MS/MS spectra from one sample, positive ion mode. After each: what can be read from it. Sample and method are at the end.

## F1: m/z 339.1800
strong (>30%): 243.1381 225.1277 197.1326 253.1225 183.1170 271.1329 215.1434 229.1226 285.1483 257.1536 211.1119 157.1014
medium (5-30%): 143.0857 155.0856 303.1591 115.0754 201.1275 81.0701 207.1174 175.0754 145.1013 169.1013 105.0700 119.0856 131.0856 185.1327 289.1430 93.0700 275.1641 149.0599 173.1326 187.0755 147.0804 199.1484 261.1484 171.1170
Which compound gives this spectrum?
Ion C18H27O6+, likely [M+H]+ of C18H26O6; structure open. Confidence 0.97. Retention 468 s.
Peak assignments: 81.0701 = C6H9+; 93.0700 = C7H9+; 105.0700 = C8H9+; 115.0754 = C6H11O2+; 119.0856 = C9H11+; 143.0857 = C11H11+; 147.0804 = C10H11O+; 149.0599 = C9H9O2+; 155.0856 = C12H11+; 157.1014 = C12H13+; 169.1013 = C13H13+; 171.1170 = C13H15+; 173.1326 = C13H17+; 175.0754 = C11H11O2+; 183.1170 = C14H15+; 185.1327 = C14H17+; 197.1326 = C15H17+; 199.1484 = C15H19+; 201.1275 = C14H17O+; 207.1174 = C16H15+; 211.1119 = C15H15O+; 215.1434 = C15H19O+; 225.1277 = C16H17O+; 229.1226 = C15H17O2+; 243.1381 = C16H19O2+ loss of C2H8O4; 253.1225 = C17H17O2+ loss of CH10O4; 257.1536 = C17H21O2+ loss of CH6O4; 261.1484 = C16H21O3+ loss of C2H6O3; 271.1329 = C17H19O3+ loss of CH8O3; 275.1641 = C17H23O3+ loss of CH2O2 + H2O; 285.1483 = C18H21O3+ loss of 3 H2O; 289.1430 = C17H21O4+ loss of CH6O2; 303.1591 = C18H23O4+ loss of 2 H2O

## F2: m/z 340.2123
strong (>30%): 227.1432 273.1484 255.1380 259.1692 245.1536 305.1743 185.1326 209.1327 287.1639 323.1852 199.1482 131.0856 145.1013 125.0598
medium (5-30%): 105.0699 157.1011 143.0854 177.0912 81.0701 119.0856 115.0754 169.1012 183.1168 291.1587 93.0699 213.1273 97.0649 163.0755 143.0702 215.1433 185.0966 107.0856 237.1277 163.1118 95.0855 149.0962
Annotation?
Composition C18H30NO5+; not identified further. Confidence 1.00. Retention 463 s.
Peak assignments: 81.0701 = C6H9+; 93.0699 = C7H9+; 95.0855 = C7H11+; 97.0649 = C6H9O+; 105.0699 = C8H9+; 107.0856 = C8H11+; 115.0754 = C6H11O2+; 119.0856 = C9H11+; 125.0598 = C7H9O2+; 143.0702 = C7H11O3+; 143.0854 = C11H11+; 149.0962 = C10H13O+; 157.1011 = C12H13+; 163.0755 = C10H11O2+; 163.1118 = C11H15O+; 169.1012 = C13H13+; 177.0912 = C11H13O2+; 183.1168 = C14H15+; 185.0966 = C13H13O+; 185.1326 = C14H17+; 199.1482 = C15H19+; 209.1327 = C16H17+; 213.1273 = C15H17O+; 215.1433 = C15H19O+; 227.1432 = C16H19O+; 237.1277 = C17H17O+; 245.1536 = C16H21O2+ loss of C2H9NO3; 255.1380 = C17H19O2+ loss of CH11NO3; 259.1692 = C17H23O2+ loss of CH7NO3; 273.1484 = C17H21O3+ loss of CH9NO2; 287.1639 = C18H23O3+ loss of 2 H2O + NH3; 291.1587 = C17H23O4+ loss of CH7NO; 305.1743 = C18H25O4+ loss of H2O + NH3; 323.1852 = C18H27O5+ loss of NH3

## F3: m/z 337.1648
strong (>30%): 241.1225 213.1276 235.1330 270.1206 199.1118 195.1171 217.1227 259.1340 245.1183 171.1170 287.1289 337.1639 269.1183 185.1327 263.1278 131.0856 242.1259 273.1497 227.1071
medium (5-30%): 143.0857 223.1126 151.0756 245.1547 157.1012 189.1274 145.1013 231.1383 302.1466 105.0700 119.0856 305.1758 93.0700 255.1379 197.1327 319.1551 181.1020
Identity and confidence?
Composition C18H25O6+; not identified further. Confidence 1.00. Retention 458 s.
Peak assignments: 93.0700 = C7H9+; 105.0700 = C8H9+; 119.0856 = C9H11+; 143.0857 = C11H11+; 151.0756 = C9H11O2+; 157.1012 = C12H13+; 171.1170 = C13H15+; 181.1020 = C14H13+; 185.1327 = C14H17+; 189.1274 = C13H17O+; 195.1171 = C15H15+; 197.1327 = C15H17+; 199.1118 = C14H15O+; 213.1276 = C15H17O+; 217.1227 = C14H17O2+; 223.1126 = C16H15O+; 227.1071 = C15H15O2+; 231.1383 = C15H19O2+; 235.1330 = C14H19O3+; 241.1225 = C16H17O2+ loss of C2H8O4; 245.1183 = C15H17O3+ loss of C3H8O3; 245.1547 = C16H21O2+ loss of C2H4O4; 255.1379 = C17H19O2+ loss of CH6O4; 259.1340 = C16H19O3+ loss of C2H6O3; 263.1278 = C15H19O4+ loss of C3H6O2; 269.1183 = C17H17O3+ loss of CH8O3; 273.1497 = C17H21O3+ loss of CH2O2 + H2O; 287.1289 = C17H19O4+ loss of CH6O2; 319.1551 = C18H23O5+ loss of H2O; 337.1639 = precursor

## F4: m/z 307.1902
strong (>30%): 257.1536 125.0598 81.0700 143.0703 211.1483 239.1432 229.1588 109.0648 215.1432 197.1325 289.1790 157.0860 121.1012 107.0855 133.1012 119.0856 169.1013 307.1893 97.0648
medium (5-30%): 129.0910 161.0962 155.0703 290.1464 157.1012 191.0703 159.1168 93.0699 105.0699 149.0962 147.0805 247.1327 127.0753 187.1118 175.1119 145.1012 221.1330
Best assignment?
Composition C18H27O4+; not identified further. Confidence 1.00. Retention 464 s.
Peak assignments: 81.0700 = C6H9+; 93.0699 = C7H9+; 97.0648 = C6H9O+; 105.0699 = C8H9+; 107.0855 = C8H11+; 109.0648 = C7H9O+; 119.0856 = C9H11+; 121.1012 = C9H13+; 125.0598 = C7H9O2+; 127.0753 = C7H11O2+; 129.0910 = C7H13O2+; 133.1012 = C10H13+; 143.0703 = C7H11O3+; 147.0805 = C10H11O+; 149.0962 = C10H13O+; 155.0703 = C8H11O3+; 157.0860 = C8H13O3+; 157.1012 = C12H13+; 159.1168 = C12H15+; 161.0962 = C11H13O+; 175.1119 = C12H15O+; 187.1118 = C13H15O+; 191.0703 = C11H11O3+; 197.1325 = C15H17+; 211.1483 = C16H19+ loss of C2H8O4; 215.1432 = C15H19O+ loss of C3H8O3; 221.1330 = C17H17+ loss of CH10O4; 229.1588 = C16H21O+ loss of C2H6O3; 239.1432 = C17H19O+ loss of CH8O3; 247.1327 = C15H19O3+ loss of C3H8O; 257.1536 = C17H21O2+ loss of CH6O2; 307.1893 = precursor

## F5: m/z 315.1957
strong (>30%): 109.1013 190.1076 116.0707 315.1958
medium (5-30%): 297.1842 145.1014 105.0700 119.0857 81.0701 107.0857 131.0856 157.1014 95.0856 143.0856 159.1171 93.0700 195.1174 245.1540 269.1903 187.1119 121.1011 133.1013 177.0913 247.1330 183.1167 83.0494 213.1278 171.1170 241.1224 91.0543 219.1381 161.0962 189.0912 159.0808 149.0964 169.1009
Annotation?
Composition C20H27O3+; not identified further. Confidence 0.99. Retention 458 s.
Peak assignments: 81.0701 = C6H9+; 83.0494 = C5H7O+; 91.0543 = C7H7+; 93.0700 = C7H9+; 95.0856 = C7H11+; 105.0700 = C8H9+; 107.0857 = C8H11+; 109.1013 = C8H13+; 119.0857 = C9H11+; 121.1011 = C9H13+; 133.1013 = C10H13+; 143.0856 = C11H11+; 149.0964 = C10H13O+; 157.1014 = C12H13+; 159.0808 = C11H11O+; 159.1171 = C12H15+; 161.0962 = C11H13O+; 169.1009 = C13H13+; 171.1170 = C13H15+; 177.0913 = C11H13O2+; 183.1167 = C14H15+; 187.1119 = C13H15O+; 189.0912 = C12H13O2+; 195.1174 = C15H15+; 213.1278 = C15H17O+; 219.1381 = C14H19O2+ loss of C6H8O; 241.1224 = C16H17O2+ loss of C4H10O; 245.1540 = C16H21O2+ loss of C4H6O; 247.1330 = C15H19O3+ loss of C5H8; 269.1903 = C19H25O+ loss of CH2O2; 315.1958 = precursor

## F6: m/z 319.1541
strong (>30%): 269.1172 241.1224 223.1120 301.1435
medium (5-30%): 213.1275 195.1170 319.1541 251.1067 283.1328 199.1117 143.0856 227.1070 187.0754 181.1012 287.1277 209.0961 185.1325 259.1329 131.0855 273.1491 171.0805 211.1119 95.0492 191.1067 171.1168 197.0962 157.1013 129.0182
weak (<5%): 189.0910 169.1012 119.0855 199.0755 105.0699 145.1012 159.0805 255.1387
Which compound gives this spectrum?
Composition C18H23O5+; not identified further. Confidence 1.00. May be an in-source fragment of F3. Retention 459 s.
Peak assignments: 95.0492 = C6H7O+; 105.0699 = C8H9+; 119.0855 = C9H11+; 129.0182 = C5H5O4+; 143.0856 = C11H11+; 157.1013 = C12H13+; 159.0805 = C11H11O+; 169.1012 = C13H13+; 171.0805 = C12H11O+; 171.1168 = C13H15+; 181.1012 = C14H13+; 185.1325 = C14H17+; 187.0754 = C12H11O2+; 189.0910 = C12H13O2+; 191.1067 = C12H15O2+; 195.1170 = C15H15+; 197.0962 = C14H13O+; 199.0755 = C13H11O2+; 199.1117 = C14H15O+; 209.0961 = C15H13O+; 211.1119 = C15H15O+; 213.1275 = C15H17O+; 223.1120 = C16H15O+ loss of C2H8O4; 227.1070 = C15H15O2+ loss of C3H8O3; 241.1224 = C16H17O2+ loss of C2H6O3; 251.1067 = C17H15O2+ loss of CH8O3; 259.1329 = C16H19O3+ loss of C2H4O2; 269.1172 = C17H17O3+ loss of CH6O2; 273.1491 = C17H21O3+ loss of CH2O2; 283.1328 = C18H19O3+ loss of 2 H2O; 287.1277 = C17H19O4+ loss of CH4O; 301.1435 = C18H21O4+ loss of H2O; 319.1541 = precursor

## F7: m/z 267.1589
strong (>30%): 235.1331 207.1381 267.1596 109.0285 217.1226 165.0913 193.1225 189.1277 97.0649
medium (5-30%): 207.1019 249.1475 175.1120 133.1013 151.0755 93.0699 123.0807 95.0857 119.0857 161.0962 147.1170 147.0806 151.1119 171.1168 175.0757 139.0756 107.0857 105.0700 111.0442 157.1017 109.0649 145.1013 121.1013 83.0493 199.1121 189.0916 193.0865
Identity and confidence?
Composition C15H23O4+; not identified further. Confidence 1.00. Retention 468 s.
Peak assignments: 83.0493 = C5H7O+; 93.0699 = C7H9+; 95.0857 = C7H11+; 97.0649 = C6H9O+; 105.0700 = C8H9+; 107.0857 = C8H11+; 109.0285 = C6H5O2+; 109.0649 = C7H9O+; 111.0442 = C6H7O2+; 119.0857 = C9H11+; 121.1013 = C9H13+; 123.0807 = C8H11O+; 133.1013 = C10H13+; 139.0756 = C8H11O2+; 147.0806 = C10H11O+; 147.1170 = C11H15+; 151.0755 = C9H11O2+; 151.1119 = C10H15O+; 157.1017 = C12H13+; 161.0962 = C11H13O+; 165.0913 = C10H13O2+; 171.1168 = C13H15+ loss of C2H8O4; 175.1120 = C12H15O+ loss of C3H8O3; 189.0916 = C12H13O2+ loss of C3H10O2; 189.1277 = C13H17O+ loss of C2H6O3; 193.0865 = C11H13O3+ loss of C4H10O; 193.1225 = C12H17O2+ loss of C3H6O2; 199.1121 = C14H15O+ loss of CH8O3; 207.1019 = C12H15O3+ loss of C3H8O; 207.1381 = C13H19O2+ loss of C2H4O2; 217.1226 = C14H17O2+ loss of CH6O2; 235.1331 = C14H19O3+ loss of CH4O; 267.1596 = precursor

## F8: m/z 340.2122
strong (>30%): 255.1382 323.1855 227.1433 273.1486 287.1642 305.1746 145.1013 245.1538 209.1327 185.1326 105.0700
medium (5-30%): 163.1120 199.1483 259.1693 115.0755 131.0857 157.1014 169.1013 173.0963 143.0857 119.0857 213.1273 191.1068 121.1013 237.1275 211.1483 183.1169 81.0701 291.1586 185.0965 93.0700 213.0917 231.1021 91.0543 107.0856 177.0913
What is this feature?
Ion C18H30NO5+, likely [M+NH4]+ of C18H26O5; structure open. Confidence 0.97. Retention 469 s.
Peak assignments: 81.0701 = C6H9+; 91.0543 = C7H7+; 93.0700 = C7H9+; 105.0700 = C8H9+; 107.0856 = C8H11+; 115.0755 = C6H11O2+; 119.0857 = C9H11+; 121.1013 = C9H13+; 143.0857 = C11H11+; 157.1014 = C12H13+; 163.1120 = C11H15O+; 169.1013 = C13H13+; 173.0963 = C12H13O+; 177.0913 = C11H13O2+; 183.1169 = C14H15+; 185.0965 = C13H13O+; 185.1326 = C14H17+; 191.1068 = C12H15O2+; 199.1483 = C15H19+; 209.1327 = C16H17+; 211.1483 = C16H19+; 213.1273 = C15H17O+; 227.1433 = C16H19O+; 237.1275 = C17H17O+; 245.1538 = C16H21O2+ loss of C2H9NO3; 255.1382 = C17H19O2+ loss of CH11NO3; 259.1693 = C17H23O2+ loss of CH7NO3; 273.1486 = C17H21O3+ loss of CH9NO2; 287.1642 = C18H23O3+ loss of 2 H2O + NH3; 291.1586 = C17H23O4+ loss of CH7NO; 305.1746 = C18H25O4+ loss of H2O + NH3; 323.1855 = C18H27O5+ loss of NH3

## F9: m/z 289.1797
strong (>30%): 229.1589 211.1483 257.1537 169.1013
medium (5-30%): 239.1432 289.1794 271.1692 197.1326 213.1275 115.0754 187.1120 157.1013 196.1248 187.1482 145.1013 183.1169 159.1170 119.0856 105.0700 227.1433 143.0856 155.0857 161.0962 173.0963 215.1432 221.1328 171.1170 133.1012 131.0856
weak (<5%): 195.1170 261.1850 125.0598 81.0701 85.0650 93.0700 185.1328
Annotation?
Composition C18H25O3+; not identified further. Confidence 1.00. Retention 464 s.
Peak assignments: 81.0701 = C6H9+; 85.0650 = C5H9O+; 93.0700 = C7H9+; 105.0700 = C8H9+; 115.0754 = C6H11O2+; 119.0856 = C9H11+; 125.0598 = C7H9O2+; 133.1012 = C10H13+; 143.0856 = C11H11+; 155.0857 = C12H11+; 157.1013 = C12H13+; 159.1170 = C12H15+; 161.0962 = C11H13O+; 169.1013 = C13H13+; 171.1170 = C13H15+; 173.0963 = C12H13O+; 183.1169 = C14H15+; 185.1328 = C14H17+; 187.1120 = C13H15O+; 187.1482 = C14H19+; 195.1170 = C15H15+ loss of C3H10O3; 196.1248 = C15H16+•; 197.1326 = C15H17+ loss of C3H8O3; 211.1483 = C16H19+ loss of C2H6O3; 213.1275 = C15H17O+ loss of C3H8O2; 215.1432 = C15H19O+ loss of C3H6O2; 221.1328 = C17H17+ loss of CH8O3; 227.1433 = C16H19O+ loss of C2H6O2; 229.1589 = C16H21O+ loss of C2H4O2; 239.1432 = C17H19O+ loss of CH6O2; 257.1537 = C17H21O2+ loss of CH4O; 261.1850 = C17H25O2+ loss of CO; 271.1692 = C18H23O2+ loss of H2O; 289.1794 = precursor

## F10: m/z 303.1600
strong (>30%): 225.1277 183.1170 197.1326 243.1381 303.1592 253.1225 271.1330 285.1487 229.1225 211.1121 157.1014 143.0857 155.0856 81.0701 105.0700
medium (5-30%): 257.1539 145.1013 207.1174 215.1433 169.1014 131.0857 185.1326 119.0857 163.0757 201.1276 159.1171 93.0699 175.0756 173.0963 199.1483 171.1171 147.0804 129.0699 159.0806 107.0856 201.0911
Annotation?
Composition C18H23O4+; not identified further. Confidence 0.91. Retention 467 s.
Peak assignments: 81.0701 = C6H9+; 93.0699 = C7H9+; 105.0700 = C8H9+; 107.0856 = C8H11+; 119.0857 = C9H11+; 129.0699 = C10H9+; 143.0857 = C11H11+; 147.0804 = C10H11O+; 155.0856 = C12H11+; 157.1014 = C12H13+; 159.0806 = C11H11O+; 159.1171 = C12H15+; 163.0757 = C10H11O2+; 169.1014 = C13H13+; 171.1171 = C13H15+; 173.0963 = C12H13O+; 175.0756 = C11H11O2+; 183.1170 = C14H15+; 185.1326 = C14H17+; 197.1326 = C15H17+; 199.1483 = C15H19+; 201.0911 = C13H13O2+; 201.1276 = C14H17O+; 207.1174 = C16H15+ loss of C2H8O4; 211.1121 = C15H15O+ loss of C3H8O3; 215.1433 = C15H19O+ loss of C3H4O3; 225.1277 = C16H17O+ loss of C2H6O3; 229.1225 = C15H17O2+ loss of C3H6O2; 243.1381 = C16H19O2+ loss of C2H4O2; 253.1225 = C17H17O2+ loss of CH6O2; 257.1539 = C17H21O2+ loss of CH2O2; 271.1330 = C17H19O3+ loss of CH4O; 285.1487 = C18H21O3+ loss of H2O; 303.1592 = precursor

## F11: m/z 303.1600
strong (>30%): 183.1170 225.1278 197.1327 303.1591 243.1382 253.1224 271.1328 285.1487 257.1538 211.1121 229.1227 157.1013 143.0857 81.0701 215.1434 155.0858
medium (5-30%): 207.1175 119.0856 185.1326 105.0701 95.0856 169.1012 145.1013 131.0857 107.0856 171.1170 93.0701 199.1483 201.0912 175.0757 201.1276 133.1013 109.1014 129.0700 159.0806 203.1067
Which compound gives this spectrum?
Composition C18H23O4+; not identified further. Confidence 0.97. Retention 461 s.
Peak assignments: 81.0701 = C6H9+; 93.0701 = C7H9+; 95.0856 = C7H11+; 105.0701 = C8H9+; 107.0856 = C8H11+; 109.1014 = C8H13+; 119.0856 = C9H11+; 129.0700 = C10H9+; 133.1013 = C10H13+; 143.0857 = C11H11+; 155.0858 = C12H11+; 157.1013 = C12H13+; 159.0806 = C11H11O+; 169.1012 = C13H13+; 171.1170 = C13H15+; 175.0757 = C11H11O2+; 183.1170 = C14H15+; 185.1326 = C14H17+; 197.1327 = C15H17+; 199.1483 = C15H19+; 201.0912 = C13H13O2+; 201.1276 = C14H17O+; 203.1067 = C13H15O2+; 207.1175 = C16H15+ loss of C2H8O4; 211.1121 = C15H15O+ loss of C3H8O3; 215.1434 = C15H19O+ loss of C3H4O3; 225.1278 = C16H17O+ loss of C2H6O3; 229.1227 = C15H17O2+ loss of C3H6O2; 243.1382 = C16H19O2+ loss of C2H4O2; 253.1224 = C17H17O2+ loss of CH6O2; 257.1538 = C17H21O2+ loss of CH2O2; 271.1328 = C17H19O3+ loss of CH4O; 285.1487 = C18H21O3+ loss of H2O; 303.1591 = precursor

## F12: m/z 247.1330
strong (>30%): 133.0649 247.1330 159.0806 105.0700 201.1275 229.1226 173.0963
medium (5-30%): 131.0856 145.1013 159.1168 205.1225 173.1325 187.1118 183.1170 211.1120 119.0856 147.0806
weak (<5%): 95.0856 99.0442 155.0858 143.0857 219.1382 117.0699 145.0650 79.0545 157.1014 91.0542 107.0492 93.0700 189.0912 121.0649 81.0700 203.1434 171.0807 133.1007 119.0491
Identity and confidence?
Composition C15H19O3+; not identified further. Confidence 1.00. Retention 470 s.
Peak assignments: 95.0856 = C7H11+; 99.0442 = C5H7O2+; 105.0700 = C8H9+; 119.0856 = C9H11+; 133.0649 = C9H9O+; 143.0857 = C11H11+; 147.0806 = C10H11O+; 155.0858 = C12H11+ loss of C3H8O3; 159.0806 = C11H11O+ loss of C4H8O2; 159.1168 = C12H15+ loss of C3H4O3; 173.0963 = C12H13O+ loss of C3H6O2; 173.1325 = C13H17+ loss of C2H2O3; 183.1170 = C14H15+ loss of CH2O2 + H2O; 187.1118 = C13H15O+ loss of C2H4O2; 201.1275 = C14H17O+ loss of CH2O2; 205.1225 = C13H17O2+ loss of C2H2O; 211.1120 = C15H15O+ loss of 2 H2O; 219.1382 = C14H19O2+ loss of CO; 229.1226 = C15H17O2+ loss of H2O; 247.1330 = precursor

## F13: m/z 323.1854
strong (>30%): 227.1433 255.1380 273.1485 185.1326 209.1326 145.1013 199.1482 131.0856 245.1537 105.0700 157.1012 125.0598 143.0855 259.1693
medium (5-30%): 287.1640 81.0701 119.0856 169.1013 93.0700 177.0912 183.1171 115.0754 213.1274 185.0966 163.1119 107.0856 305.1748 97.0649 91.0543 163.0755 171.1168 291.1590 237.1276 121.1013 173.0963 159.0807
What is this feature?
Composition C18H27O5+; not identified further. Confidence 1.00. Retention 466 s.
Peak assignments: 81.0701 = C6H9+; 91.0543 = C7H7+; 93.0700 = C7H9+; 97.0649 = C6H9O+; 105.0700 = C8H9+; 107.0856 = C8H11+; 115.0754 = C6H11O2+; 119.0856 = C9H11+; 121.1013 = C9H13+; 125.0598 = C7H9O2+; 143.0855 = C11H11+; 157.1012 = C12H13+; 159.0807 = C11H11O+; 163.0755 = C10H11O2+; 163.1119 = C11H15O+; 169.1013 = C13H13+; 171.1168 = C13H15+; 173.0963 = C12H13O+; 177.0912 = C11H13O2+; 185.1326 = C14H17+; 199.1482 = C15H19+; 209.1326 = C16H17+; 213.1274 = C15H17O+; 227.1433 = C16H19O+ loss of C2H8O4; 237.1276 = C17H17O+ loss of CH10O4; 245.1537 = C16H21O2+ loss of C2H6O3; 255.1380 = C17H19O2+ loss of CH8O3; 259.1693 = C17H23O2+ loss of CH2O2 + H2O; 273.1485 = C17H21O3+ loss of CH6O2; 287.1640 = C18H23O3+ loss of 2 H2O; 291.1590 = C17H23O4+ loss of CH4O; 305.1748 = C18H25O4+ loss of H2O

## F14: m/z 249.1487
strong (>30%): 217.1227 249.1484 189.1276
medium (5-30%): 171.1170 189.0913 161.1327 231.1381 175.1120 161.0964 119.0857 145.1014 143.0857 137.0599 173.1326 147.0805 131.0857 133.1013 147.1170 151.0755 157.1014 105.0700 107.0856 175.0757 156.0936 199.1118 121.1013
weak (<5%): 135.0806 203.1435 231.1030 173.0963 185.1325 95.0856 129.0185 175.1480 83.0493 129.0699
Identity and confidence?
Composition C15H21O3+; not identified further. Confidence 1.00. Retention 465 s.
Peak assignments: 105.0700 = C8H9+; 107.0856 = C8H11+; 119.0857 = C9H11+; 121.1013 = C9H13+; 133.1013 = C10H13+; 135.0806 = C9H11O+; 137.0599 = C8H9O2+; 143.0857 = C11H11+; 147.0805 = C10H11O+; 147.1170 = C11H15+; 151.0755 = C9H11O2+ loss of C6H10O; 157.1014 = C12H13+ loss of C3H8O3; 161.0964 = C11H13O+ loss of C4H8O2; 161.1327 = C12H17+ loss of C3H4O3; 171.1170 = C13H15+ loss of C2H6O3; 173.1326 = C13H17+ loss of C2H4O3; 175.0757 = C11H11O2+ loss of C4H10O; 175.1120 = C12H15O+ loss of C3H6O2; 189.0913 = C12H13O2+ loss of C3H8O; 189.1276 = C13H17O+ loss of C2H4O2; 199.1118 = C14H15O+ loss of CH6O2; 203.1435 = C14H19O+ loss of CH2O2; 217.1227 = C14H17O2+ loss of CH4O; 231.1381 = C15H19O2+ loss of H2O; 249.1484 = precursor

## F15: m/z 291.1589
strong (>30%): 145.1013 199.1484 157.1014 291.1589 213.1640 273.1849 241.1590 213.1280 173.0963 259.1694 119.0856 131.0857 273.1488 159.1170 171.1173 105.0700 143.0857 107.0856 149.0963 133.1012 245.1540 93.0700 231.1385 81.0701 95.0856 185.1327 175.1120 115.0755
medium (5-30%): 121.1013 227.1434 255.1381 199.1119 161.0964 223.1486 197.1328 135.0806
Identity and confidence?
Composition C17H23O4+; not identified further. Confidence 0.98. Retention 462 s.
Peak assignments: 81.0701 = C6H9+; 93.0700 = C7H9+; 95.0856 = C7H11+; 105.0700 = C8H9+; 107.0856 = C8H11+; 115.0755 = C6H11O2+; 119.0856 = C9H11+; 121.1013 = C9H13+; 133.1012 = C10H13+; 135.0806 = C9H11O+; 143.0857 = C11H11+; 149.0963 = C10H13O+; 157.1014 = C12H13+; 159.1170 = C12H15+; 161.0964 = C11H13O+; 171.1173 = C13H15+; 173.0963 = C12H13O+; 175.1120 = C12H15O+; 185.1327 = C14H17+; 197.1328 = C15H17+ loss of C2H6O4; 199.1119 = C14H15O+ loss of C3H8O3; 199.1484 = C15H19+ loss of C2H4O4; 213.1280 = C15H17O+ loss of C2H6O3; 213.1640 = C16H21+ loss of CH2O4; 227.1434 = C16H19O+ loss of CH2O2 + H2O; 231.1385 = C15H19O2+ loss of C2H4O2; 245.1540 = C16H21O2+ loss of CH2O2; 255.1381 = C17H19O2+ loss of 2 H2O; 273.1488 = C17H21O3+ loss of H2O; 291.1589 = precursor

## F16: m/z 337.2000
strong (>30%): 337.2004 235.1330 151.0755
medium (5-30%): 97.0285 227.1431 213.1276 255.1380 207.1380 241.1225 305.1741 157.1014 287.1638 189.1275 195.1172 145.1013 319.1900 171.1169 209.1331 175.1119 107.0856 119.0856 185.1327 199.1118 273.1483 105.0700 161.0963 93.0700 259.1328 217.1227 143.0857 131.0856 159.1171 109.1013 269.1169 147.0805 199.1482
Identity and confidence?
Composition C19H29O5+; not identified further. Confidence 0.99. Retention 462 s.
Peak assignments: 93.0700 = C7H9+; 97.0285 = C5H5O2+; 105.0700 = C8H9+; 107.0856 = C8H11+; 109.1013 = C8H13+; 119.0856 = C9H11+; 143.0857 = C11H11+; 147.0805 = C10H11O+; 151.0755 = C9H11O2+; 157.1014 = C12H13+; 159.1171 = C12H15+; 161.0963 = C11H13O+; 171.1169 = C13H15+; 175.1119 = C12H15O+; 185.1327 = C14H17+; 189.1275 = C13H17O+; 199.1482 = C15H19+; 207.1380 = C13H19O2+; 209.1331 = C16H17+; 217.1227 = C14H17O2+; 227.1431 = C16H19O+; 235.1330 = C14H19O3+; 241.1225 = C16H17O2+ loss of C3H12O3; 255.1380 = C17H19O2+ loss of C2H10O3; 259.1328 = C16H19O3+ loss of C3H10O2; 273.1483 = C17H21O3+ loss of C2H8O2; 287.1638 = C18H23O3+ loss of CH6O2; 319.1900 = C19H27O4+ loss of H2O; 337.2004 = precursor

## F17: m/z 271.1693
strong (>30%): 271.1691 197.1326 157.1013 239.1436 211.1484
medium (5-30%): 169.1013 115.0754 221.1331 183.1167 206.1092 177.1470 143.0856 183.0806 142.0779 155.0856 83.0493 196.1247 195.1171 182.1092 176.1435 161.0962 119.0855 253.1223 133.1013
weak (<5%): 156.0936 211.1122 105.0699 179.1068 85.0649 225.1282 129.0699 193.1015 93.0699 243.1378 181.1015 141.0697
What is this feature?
Composition C18H23O2+; not identified further. Confidence 1.00. Retention 464 s.
Peak assignments: 83.0493 = C5H7O+; 85.0649 = C5H9O+; 93.0699 = C7H9+; 105.0699 = C8H9+; 115.0754 = C6H11O2+; 119.0855 = C9H11+; 129.0699 = C10H9+; 133.1013 = C10H13+; 141.0697 = C11H9+; 142.0779 = C11H10+•; 143.0856 = C11H11+; 155.0856 = C12H11+; 157.1013 = C12H13+; 161.0962 = C11H13O+; 169.1013 = C13H13+; 179.1068 = C11H15O2+ loss of C7H8; 181.1015 = C14H13+ loss of C4H10O2; 182.1092 = C14H14+•; 183.0806 = C13H11O+ loss of C5H12O; 183.1167 = C14H15+ loss of C4H8O2; 193.1015 = C15H13+ loss of C3H10O2; 195.1171 = C15H15+ loss of C3H8O2; 196.1247 = C15H16+•; 197.1326 = C15H17+ loss of C3H6O2; 206.1092 = C16H14+•; 211.1122 = C15H15O+ loss of C3H8O; 211.1484 = C16H19+ loss of C2H4O2; 221.1331 = C17H17+ loss of CH6O2; 225.1282 = C16H17O+ loss of C2H6O; 239.1436 = C17H19O+ loss of CH4O; 243.1378 = C16H19O2+ loss of C2H4; 271.1691 = precursor

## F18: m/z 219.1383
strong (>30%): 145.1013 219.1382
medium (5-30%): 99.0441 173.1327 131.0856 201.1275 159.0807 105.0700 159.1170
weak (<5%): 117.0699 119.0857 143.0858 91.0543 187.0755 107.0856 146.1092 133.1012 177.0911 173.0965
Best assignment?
Composition C14H19O2+; not identified further. Confidence 1.00. Retention 462 s.
Peak assignments: 99.0441 = C5H7O2+; 105.0700 = C8H9+; 117.0699 = C9H9+; 159.0807 = C11H11O+ loss of C3H8O; 159.1170 = C12H15+ loss of C2H4O2; 173.1327 = C13H17+ loss of CH2O2; 201.1275 = C14H17O+ loss of H2O; 219.1382 = precursor

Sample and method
Source given for the study: environmental samples
Instrument: Q Exactive
Study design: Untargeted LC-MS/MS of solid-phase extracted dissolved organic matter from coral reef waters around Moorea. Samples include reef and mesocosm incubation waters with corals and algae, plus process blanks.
Extract: solid-phase extraction (PPL)
Setting: coral reef, Moorea
Material: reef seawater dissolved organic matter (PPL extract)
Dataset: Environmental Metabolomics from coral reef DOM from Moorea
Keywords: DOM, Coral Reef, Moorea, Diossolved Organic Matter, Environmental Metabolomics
